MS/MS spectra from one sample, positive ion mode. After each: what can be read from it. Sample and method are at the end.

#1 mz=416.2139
70.065 100 C4H8N+
71.069 3
72.081 13 C4H10N+
84.081 3
86.096 13 C5H12N+
87.055 4
115.050 2
116.071 5 C5H10NO2+
129.103 6 C6H13N2O+
157.097 15 C7H13N2O2+
167.082 5 C8H11N2O2+
185.092 15 C8H13N2O3+
185.165 7 C10H21N2O+
187.108 4
188.071 4 C11H10NO2+
203.103 7 C8H15N2O4+
205.118 6 C8H17N2O4+
212.103 4
213.160 3
254.114 5 C11H16N3O4+
279.095 4
281.125 5 C12H17N4O4+
284.161 6 C13H22N3O4+
299.135 6 C12H19N4O5+
302.171 20 C13H24N3O5+
303.174 5
398.203 5 C17H28N5O6+ (H2O lost)
416.214 2 precursor
ID: C17H30N5O7+; most likely C17H29N5O7 as [M+H]+. No structure assigned. (p = 0.98). Retention time: 1.0 min.

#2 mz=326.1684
60.081 3 C3H10N+
70.065 19 C4H8N+
72.081 3 C4H10N+
84.081 5 C5H10N+
86.097 8 C5H12N+
91.891 3
110.072 5 C5H8N3+
116.071 5 C5H10NO2+
120.081 7 C8H10N+
129.103 3 C6H13N2O+
136.076 6 C8H10NO+
142.048 5 C4H9NNaO3+
148.076 4 C9H10NO+
152.032 4 C5H7NNaO3+
166.061 7 C7H8N3O2+
169.059 10 C5H10N2NaO3+
183.150 3 C10H19N2O+
195.074 6 C7H12N2NaO3+
208.116 3
211.144 4 C11H19N2O2+
213.085 56 C7H14N2NaO4+
213.124 11 C10H17N2O3+
214.089 4
280.118 4
282.142 12 C11H21N3NaO4+ (C2H4O lost)
283.014 4
299.009 18
326.169 100 precursor
ID: C13H25N3NaO5+; most likely C13H25N3O5 as [M+Na]+. No structure assigned. (p = 0.99). Retention time: 1.1 min.

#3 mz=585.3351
60.056 17
70.065 92 C4H8N+
71.069 4
72.081 8 C4H10N+
112.087 43 C5H10N3+
115.087 5 C5H11N2O+
140.082 11 C6H10N3O+
157.108 20 C6H13N4O+
169.134 19 C9H17N2O+
185.093 6 C8H13N2O3+
196.145 11 C10H18N3O+
197.128 5 C10H17N2O2+
211.155 71 C10H19N4O+
212.159 11
215.139 21 C10H19N2O3+
228.182 22 C10H22N5O+
239.150 9 C11H19N4O2+
255.192 11
256.177 12 C11H22N5O2+
273.203 8 C11H25N6O2+
282.192 17
299.219 28 C13H27N6O2+
312.156 6
354.176 14
371.204 100 C15H27N6O5+
371.227 5
372.207 17
585.336 17 precursor
ID: C25H45N8O8+; most likely C25H44N8O8 as [M+H]+. No structure assigned. (p = 0.93). Retention time: 1.1 min.
Possible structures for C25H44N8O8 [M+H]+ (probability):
- CC(C)C(NC(=O)C1CCCN1C(=O)C(CC(=O)O)NC(=O)C(NC(=O)C(N)CCCNC(=N)N)C(C)C)C(=O)O (in silico) 0.16
- none of these 0.84

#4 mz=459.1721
70.029 32 C3H4NO+
70.065 4 C4H8N+
72.081 3
74.024 4 C2H4NO2+
85.040 6 C3H5N2O+
86.096 11 C5H12N+
88.039 21 C3H6NO2+
113.035 11 C4H5N2O2+
113.107 3
116.034 6 C4H6NO3+
116.071 12 C5H10NO2+
129.102 2
134.045 31 C4H8NO4+
135.048 2
141.102 15 C7H13N2O+
158.045 3
169.097 38 C8H13N2O2+
170.101 3
185.056 3
203.067 22 C7H11N2O5+
211.108 100 C10H15N2O3+
212.112 10
229.155 10 C11H21N2O3+
230.158 3
231.061 7 C8H11N2O6+
249.072 61 C8H13N2O7+
250.075 5
326.134 6 C14H20N3O6+
ID: Composition C18H27N4O10+; not identified further. Another ion of the same compound would help confirm this. (p = 0.97). Retention time: 1.1 min.

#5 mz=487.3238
70.065 13 C4H8N+
72.081 5 C4H10N+
75.946 4
82.874 3
84.081 28 C5H10N+
86.097 100 C5H12N+
87.100 5
88.039 4 C3H6NO2+
91.891 5
127.974 4
129.103 33 C6H13N2O+
130.086 19 C6H12NO2+
130.106 5
141.103 4 C7H13N2O+
147.113 29 C6H15N2O2+
155.118 13 C8H15N2O+
183.113 16 C9H15N2O2+
200.140 97 C9H18N3O2+
201.143 11
211.109 5 C10H15N2O3+
214.040 4
228.135 39 C10H18N3O3+
233.288 4
260.196 27 C12H26N3O3+
270.182 5 C13H24N3O3+
341.219 13 C16H29N4O4+
487.324 25 precursor
ID: C22H43N6O6+; most likely C22H42N6O6 as [M+H]+. No structure assigned. (p = 0.97). Retention time: 1.1 min.

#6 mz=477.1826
70.029 100 C3H4NO+
74.024 12 C2H4NO2+
86.097 75 C5H12N+
87.055 11 C3H7N2O+
88.039 45 C3H6NO2+
116.034 10 C4H6NO3+
130.050 9 C5H8NO3+
132.102 44 C6H14NO2+
133.061 20 C4H9N2O3+
157.061 20 C6H9N2O3+
158.045 15 C6H8NO4+
185.056 81 C7H9N2O4+
186.060 10
201.124 63 C9H17N2O3+
203.067 11 C7H11N2O5+
213.051 17 C8H9N2O5+
231.061 56 C8H11N2O6+
247.129 62 C10H19N2O5+
248.132 9
249.072 8 C8H13N2O7+
251.137 17
298.139 13 C13H20N3O5+
316.151 9 C13H22N3O6+
328.078 16 C12H14N3O8+
346.088 35 C12H16N3O9+
362.155 22 C14H24N3O8+
413.166 9 C17H25N4O8+ (CH2O2 + H2O lost)
477.182 12 precursor
ID: C18H29N4O11+; most likely C18H28N4O11 as [M+H]+. No structure assigned. (p = 0.97). Retention time: 1.1 min.
Possible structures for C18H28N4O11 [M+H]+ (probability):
- CC(C)CC(NC(=O)C(CC(=O)O)NC(=O)C(CC(=O)O)NC(=O)C(N)CC(=O)O)C(=O)O (in silico) 0.05
- CCC(C)C(NC(=O)C(CC(=O)O)NC(=O)C(CC(=O)O)NC(=O)C(N)CC(=O)O)C(=O)O (in silico) 0.05
- none of these 0.90

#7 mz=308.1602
84.081 2
120.081 100 C8H10N+
121.084 10
191.118 61 C11H15N2O+
192.122 7
219.113 13 C12H15N2O2+ (C3H7NO2 lost)
237.123 7 C12H17N2O3+ (C3H5NO lost)
ID: C15H22N3O4+; most likely C15H21N3O4 as [M+H]+. No structure assigned. Likely class: Polypeptides. (p = 0.98). Retention time: 1.1 min.
Possible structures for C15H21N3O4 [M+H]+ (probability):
- Phe-Ala-Ala, CC(NC(=O)C(C)NC(=O)C(N)Cc1ccccc1)C(=O)O 0.45
- H-Ala-Phe-Ala-OH, CC(N)C(=O)NC(Cc1ccccc1)C(=O)NC(C)C(=O)O 0.04
- none of these 0.51

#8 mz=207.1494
72.081 42 C4H10N+
91.054 13 C7H7+
120.081 14 C8H10N+ (C4H9NO lost)
136.076 2
190.123 100 C12H16NO+ (NH3 lost)
191.126 14
207.149 31 precursor
ID: C12H19N2O+; most likely C12H18N2O as [M+H]+. No structure assigned. Likely class: Benzene and substituted derivatives. (p = 1.00). Retention time: 1.2 min.
Possible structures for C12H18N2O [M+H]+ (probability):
- N-(4-aminobutyl)-2-phenylacetamide, NCCCCNC(=O)Cc1ccccc1 (in silico) 0.22
- none of these 0.78

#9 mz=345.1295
70.029 7 C3H4NO+
70.065 3 C4H8N+
72.081 7 C4H10N+
86.096 22 C5H12N+
87.100 3
89.060 3 C4H9O2+
113.034 4 C4H5N2O2+
120.044 2 C7H6NO+
132.045 8 C8H6NO+
132.102 5 C6H14NO2+
133.086 2 C6H13O3+
134.045 3 C4H8NO4+
136.076 21 C8H10NO+
137.080 2
141.102 2 C7H13N2O+
169.097 7 C8H13N2O2+
185.056 4 C7H9N2O4+
211.108 14 C10H15N2O3+
212.111 3
213.051 2 C8H9N2O5+
229.155 4 C11H21N2O3+
259.119 8
284.114 6 C13H18NO6+ (CH3NO2 lost)
298.140 5
299.143 3
302.125 7
327.120 3 C14H19N2O7+ (H2O lost)
345.130 100 precursor
ID: Ion formula probably C14H21N2O8+. (p = 0.80). Retention time: 1.2 min.

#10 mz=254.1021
70.065 10 C4H8N+
74.024 37 C2H4NO2+
86.097 15 C5H12N+
87.044 14 C4H7O2+
89.060 9 C4H9O2+
91.054 15 C7H7+
110.071 11
129.070 31 C10H9+
135.081 48 C9H11O+
136.076 14 C8H10NO+
144.081 13 C10H10N+
146.097 41 C10H12N+
154.083 8
162.091 22 C10H12NO+ (C2H4O4 lost)
163.028 7
165.975 8
172.076 52 C11H10NO+ (CH6O4 lost)
173.060 14 C11H9O2+ (CH7NO3 lost)
179.070 8 C10H11O3+ (C2H5NO2 lost)
190.086 100 C11H12NO2+ (CH2O2 + H2O lost)
191.090 14
195.113 7
196.097 10 C10H14NO3+ (C2H2O2 lost)
208.097 49 C11H14NO3+ (CH2O2 lost)
209.100 11
218.081 51 C12H12NO3+ (2 H2O lost)
236.128 20
254.102 56 precursor
ID: C12H16NO5+; most likely C12H15NO5 as [M+H]+. No structure assigned. (p = 0.98). Retention time: 1.2 min.
Possible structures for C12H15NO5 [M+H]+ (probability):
- 4-amino-2-benzyl-2-hydroxypentanedioic acid, NC(CC(O)(Cc1ccccc1)C(=O)O)C(=O)O 0.19
- none of these 0.81

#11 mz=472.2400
70.065 100 C4H8N+
71.069 6
72.081 15 C4H10N+
83.060 6 C4H7N2+
84.044 50 C4H6NO+
86.097 9 C5H12N+
91.891 5
101.071 49 C4H9N2O+
102.055 10 C4H8NO2+
115.087 6 C5H11N2O+
118.086 19 C5H12NO2+
129.103 6 C6H13N2O+
181.097 52 C9H13N2O2+
182.101 7
182.129 6 C9H16N3O+
183.113 58 C9H15N2O2+
191.082 28 C10H11N2O2+
199.108 9 C9H15N2O3+
207.101 9 C12H15O3+
209.092 49 C10H13N2O3+
226.119 12 C10H16N3O3+
228.134 90 C10H18N3O3+
229.118 76 C10H17N2O4+
229.138 10
230.121 6
246.145 29 C10H20N3O4+
337.151 61 C15H21N4O5+
338.153 11
ID: C20H34N5O8+; most likely C20H33N5O8 as [M+H]+. No structure assigned. (p = 0.99). Retention time: 1.2 min.
Possible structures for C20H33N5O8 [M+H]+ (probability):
- CC(C)C(NC(=O)C(CCC(N)=O)NC(=O)C1CCCN1C(=O)C(N)CCC(=O)O)C(=O)O (in silico) 0.17
- none of these 0.83

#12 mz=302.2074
69.070 3 C5H9+
70.065 2 C4H8N+
72.081 6 C4H10N+
74.060 3 C3H8NO+
86.096 100 C5H12N+
87.100 4
159.113 2
187.108 2 C8H15N2O3+
189.124 14 C8H17N2O3+
199.181 27
200.184 3
227.175 13
ID: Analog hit: Leucylvaline | CC(C)CC(N)C(=O)NC(C(=O)O)C(C)C | [M+H]+ | delta +71.0371 | +C3H5NO. That gives C14H27N3O4 ([M+H]+). Treat the relationship as a lead only. Retention time: 1.3 min.

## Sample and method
Organism: Homo sapiens
Mass spectrometer: Q Exactive
Preparation in this study: Stool extracts analysed by LC-MS/MS on a Q Exactive with data-dependent acquisition.
Study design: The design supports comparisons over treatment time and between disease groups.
Sample: time: week 1; material: feces; clinical group: ulcerative colitis
Project: Untargeted Metabolomics Samples UCSD
Keywords: untargeted metabolomics, LCMS
Accession: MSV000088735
